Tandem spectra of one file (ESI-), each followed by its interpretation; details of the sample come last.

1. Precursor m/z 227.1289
227.129	0.037 "C12H19O4- (precursor)"
210.121	0.046
209.118	1.000 "C12H17O3- (loss of H2O)"
165.128	0.041 "C11H17O- (loss of CH2O3)"
163.113	0.060 "C11H15O- (loss of CH2O2 + H2O)"
84.022	0.036
83.050	0.068 "C5H7O-"
-> Ion formula C12H19O4-; adduct and structure open. Confidence 1.00. CE 27.5.

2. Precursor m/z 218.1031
218.103	0.322 "C9H16NO5- (precursor)"
174.019	0.108
146.082	0.479 "C6H12NO3- (*NC(=O)C(O)C(C)(C)CO)"
99.045	0.057 "C5H7O2-"
88.040	1.000 "C3H6NO2-"
71.050	0.160 "C4H7O- (*C(C)(C)CO)"
71.014	0.111 "C3H3O2-"
59.014	0.076 "C2H3O2- acetate or sugar cross-ring ion"
-> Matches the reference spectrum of pantothenic acid. Formula C9H17NO5, ion [M-H]-, structure CC(C)(CO)C(O)C(=O)NCCC(=O)O. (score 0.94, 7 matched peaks). CE 27.5.

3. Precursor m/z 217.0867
217.087	1.000 "C13H13O3- (precursor)"
189.092	0.066 "C12H13O2- (loss of CO)"
188.048	0.226 "C11H8O3-•"
187.040	0.053 "C11H7O3- (loss of C2H6)"
174.068	0.251 "C11H10O2-•"
173.061	0.798 "C11H9O2- (loss of C2H4O)"
160.053	0.074
159.045	0.328 "C10H7O2- (loss of C3H6O)"
158.037	0.059
59.014	0.080 "C2H3O2-"
-> C13H13O3-; most likely C13H14O3 as [M-H]-. No structure assigned. Confidence 0.99. CE 27.5.

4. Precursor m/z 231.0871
231.087	0.104 "C10H15O6- (precursor)"
189.077	0.724 "C8H13O5- (loss of C2H2O)"
171.066	0.211 "C8H11O4- (loss of C2H4O2)"
143.071	0.136 "C7H11O3- (loss of C3H4O3)"
128.080	0.036
127.076	1.000 "C7H11O2-"
109.066	0.062 "C7H9O-"
59.014	0.176 "C2H3O2-"
-> Ion formula C10H15O6-; adduct and structure open. Confidence 1.00. CE 27.5.

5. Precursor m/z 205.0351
125.024	0.211 "C6H5O3- (loss of CH4O4)"
115.004	0.307 "C4H3O4- (loss of C3H6O3)"
112.988	0.391 "C4HO4- (loss of C3H8O3)"
111.009	1.000 "C5H3O3- (loss of C2H6O4)"
99.009	0.285 "C4H3O3-"
87.009	0.452 "C3H3O3-"
75.009	0.145 "C2H3O3-"
72.993	0.241 "C2HO3-"
71.014	0.342 "C3H3O2-"
59.014	0.465 "C2H3O2-"
-> Ion formula C7H9O7-; adduct and structure open. Confidence 1.00. CE 27.5.

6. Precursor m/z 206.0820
206.082	0.465 "C11H12NO3- (precursor)"
165.075	0.032
164.072	1.000 "C9H10NO2- (loss of C2H2O)"
147.045	0.337 "C9H7O2- (*C(Cc1ccccc1)C(=O)O)"
91.055	0.097 "C7H7- (*Cc1ccccc1)"
72.009	0.055 "C2H2NO2-"
70.030	0.124 "C3H4NO-"
59.014	0.045
58.030	0.337 "C2H4NO-"
-> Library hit: N-acetylphenylalanine; C11H13NO3; [M-H]-; CC(=O)NC(Cc1ccccc1)C(=O)O. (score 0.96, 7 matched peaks). CE 27.5.

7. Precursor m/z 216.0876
174.077	1.000 "C7H12NO4- (loss of C2H2O)"
156.066	0.186 "C7H10NO3- (loss of C2H4O2)"
128.072	0.263 "C6H10NO2- (loss of C3H4O3)"
128.051	0.052
114.056	0.216 "C5H8NO2-"
100.077	0.090 "C5H10NO-"
97.029	0.110 "C5H5O2-"
85.029	0.066 "C4H5O2-"
59.014	0.390 "C2H3O2-"
58.030	0.299 "C2H4NO-"
-> Ion formula C9H14NO5-; adduct and structure open. Confidence 1.00. CE 27.5.

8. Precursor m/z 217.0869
217.087	1.000 "C13H13O3- (precursor)"
189.092	0.064 "C12H13O2- (loss of CO)"
188.048	0.238 "C11H8O3-•"
174.992	0.061
174.068	0.242 "C11H10O2-•"
173.061	0.809 "C11H9O2- (loss of C2H4O)"
160.053	0.064
159.045	0.321 "C10H7O2- (loss of C3H6O)"
158.037	0.066
59.014	0.207 "C2H3O2-"
-> C13H13O3-; most likely C13H14O3 as [M-H]-. No structure assigned. Confidence 0.99. CE 27.5.

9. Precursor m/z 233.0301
145.008	0.072
129.019	0.332 "C5H5O4-"
111.009	0.229 "C5H3O3-"
99.009	0.318 "C4H3O3-"
85.029	0.116 "C4H5O2-"
83.014	0.124 "C4H3O2-"
73.030	0.083 "C3H5O2-"
71.014	0.479 "C3H3O2-"
59.014	1.000 "C2H3O2-"
57.034	0.156 "C3H5O-"
-> C8H9O8-; most likely C8H10O8 as [M-H]-. No structure assigned. Confidence 0.97. CE 27.5.

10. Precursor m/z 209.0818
209.082	0.239 "C11H13O4- (precursor)"
194.058	0.591 "C10H10O4-•"
191.071	0.116 "C11H11O3- (loss of H2O)"
179.035	0.839 "C9H7O4- (loss of C2H6)"
176.048	0.398 "C10H8O3-•"
161.024	0.567 "C9H5O3- (loss of C2H8O)"
151.040	0.225 "C8H7O3- (loss of C3H6O)"
122.032	0.034
121.030	1.000 "C7H5O2- (loss of C4H8O2)"
105.034	0.070 "C7H5O-"
-> Ion formula C11H13O4-; adduct and structure open. Class: Phenols. Confidence 1.00. CE 27.5.

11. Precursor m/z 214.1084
214.108	0.555 "C10H16NO4- (precursor)"
174.026	0.063
170.118	0.475 "C9H16NO2- (loss of CO2)"
168.103	0.464 "C9H14NO2- (loss of CH2O2)"
142.124	1.000 "C8H16NO- (loss of C2O3)"
140.108	0.067 "C8H14NO- (loss of C2H2O3)"
95.952	0.040
72.045	0.220 "C3H6NO-"
-> Ion formula C10H16NO4-; adduct and structure open. Confidence 0.99. CE 27.5.

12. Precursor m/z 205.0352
145.014	0.175 "C5H5O5- (loss of C2H4O2)"
115.004	0.293 "C4H3O4- (loss of C3H6O3)"
112.988	1.000 "C4HO4- (loss of C3H8O3)"
111.009	0.162 "C5H3O3- (loss of C2H6O4)"
99.009	0.356 "C4H3O3-"
83.014	0.126 "C4H3O2-"
75.009	0.121 "C2H3O3-"
72.993	0.190 "C2HO3-"
71.014	0.376 "C3H3O2-"
59.014	0.368 "C2H3O2-"
-> Ion formula C7H9O7-; adduct and structure open. Confidence 1.00. CE 27.5.

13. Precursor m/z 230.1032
230.103	0.079 "C10H16NO5- (precursor)"
87.009	1.000 "C3H3O3-"
-> C10H16NO5-; most likely C10H17NO5 as [M-H]-. No structure assigned. Confidence 1.00. CE 27.5.

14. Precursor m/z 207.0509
207.051	0.362 "C7H11O7- (precursor)"
147.030	0.234 "C5H7O5- (loss of C2H4O2)"
135.030	0.146 "C4H7O5- (loss of C3H4O2)"
117.019	0.294 "C4H5O4- (loss of C3H6O3)"
101.024	0.112 "C4H5O3-"
99.009	0.236 "C4H3O3-"
87.009	0.134 "C3H3O3-"
73.029	0.262 "C3H5O2-"
71.014	0.224 "C3H3O2-"
59.014	1.000 "C2H3O2-"
-> Ion formula C7H11O7-; adduct and structure open. Confidence 1.00. CE 27.5.

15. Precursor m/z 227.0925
227.093	0.250 "C11H15O5- (precursor)"
167.071	1.000 "C9H11O3- (loss of C2H4O2)"
149.061	0.294 "C9H9O2- (loss of C2H6O3)"
139.076	0.872 "C8H11O2- (loss of C3H4O3)"
129.019	0.425 "C5H5O4- (loss of C6H10O)"
112.988	0.564 "C4HO4-"
111.009	0.350 "C5H3O3-"
97.066	0.274 "C6H9O-"
85.030	0.240 "C4H5O2-"
71.014	0.235 "C3H3O2-"
-> Ion formula C11H15O5-; adduct and structure open. Confidence 1.00. CE 27.5.

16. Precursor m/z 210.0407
210.040	0.161 "C9H8NO5- (precursor)"
166.051	1.000 "C8H8NO3- (loss of CO2)"
148.040	0.582 "C8H6NO2- (loss of CH2O3)"
124.040	0.063 "C6H6NO2- (loss of C3H2O3)"
120.045	0.052 "C7H6NO- (loss of C2H2O4)"
104.051	0.336 "C7H6N-"
61.988	0.041
-> C9H8NO5-; most likely C9H9NO5 as [M-H]-. No structure assigned. Confidence 0.96. CE 27.5.
Possible structures for C9H9NO5 [M-H]- (probability): Betalamic acid, O=CC=C1C=C(C(=O)O)NC(C(=O)O)C1: 0.07; O=C(O)C(=O)C=CC1=CNC(C(=O)O)C1: 0.06; O=CC(C(=O)O)=C1C=CNC(C(=O)O)C1: 0.05; other: 0.82

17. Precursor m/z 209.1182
209.118	0.247 "C12H17O3- (precursor)"
165.129	0.049 "C11H17O- (loss of CO2)"
121.030	0.146
109.066	0.045 "C7H9O-"
97.066	0.046 "C6H9O-"
59.014	1.000 "C2H3O2- acetate or sugar cross-ring ion"
-> [M-H]- of Jasmonic acid (C12H18O3); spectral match. CCC=CCC1C(=O)CCC1CC(=O)O. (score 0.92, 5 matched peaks). CE 27.5.

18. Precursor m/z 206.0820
206.082	0.473 "C11H12NO3- (precursor)"
164.072	0.715 "C9H10NO2- (loss of C2H2O)"
147.045	0.181 "C9H7O2- (*C(Cc1ccccc1)C(=O)O)"
136.040	0.051
92.050	0.034
91.055	0.058 "C7H7- (*Cc1ccccc1)"
70.030	0.062 "C3H4NO-"
59.014	0.081
58.030	1.000 "C2H4NO-"
-> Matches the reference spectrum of N-acetylphenylalanine. Formula C11H13NO3, ion [M-H]-, structure CC(=O)NC(Cc1ccccc1)C(=O)O. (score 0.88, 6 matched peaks). CE 27.5.

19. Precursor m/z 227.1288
227.129	0.268 "C12H19O4- (precursor)"
209.119	0.046 "C12H17O3- (loss of H2O)"
184.143	0.037
183.139	1.000 "C11H19O2- (loss of CO2)"
165.128	0.214 "C11H17O- (loss of CH2O3)"
-> Ion formula C12H19O4-; adduct and structure open. Class: Fatty Acyls. Confidence 1.00. CE 27.5.

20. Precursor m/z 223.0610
181.051	0.450 "C9H9O4- (loss of C2H2O)"
163.040	0.346 "C9H7O3- (loss of C2H4O2)"
135.045	0.102 "C8H7O2- (loss of C3H4O3)"
129.019	0.033
119.050	1.000 "C8H7O-"
78.986	0.034
72.993	0.040 "C2HO3-"
59.014	0.167 "C2H3O2-"
-> Ion formula C11H11O5-; adduct and structure open. Confidence 1.00. CE 27.5.

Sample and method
Study organism: Camellia sinensis
MS platform: Q Exactive
Study: Reference metabolome of Camellia sinensis, several tissues, redundant spectra removed
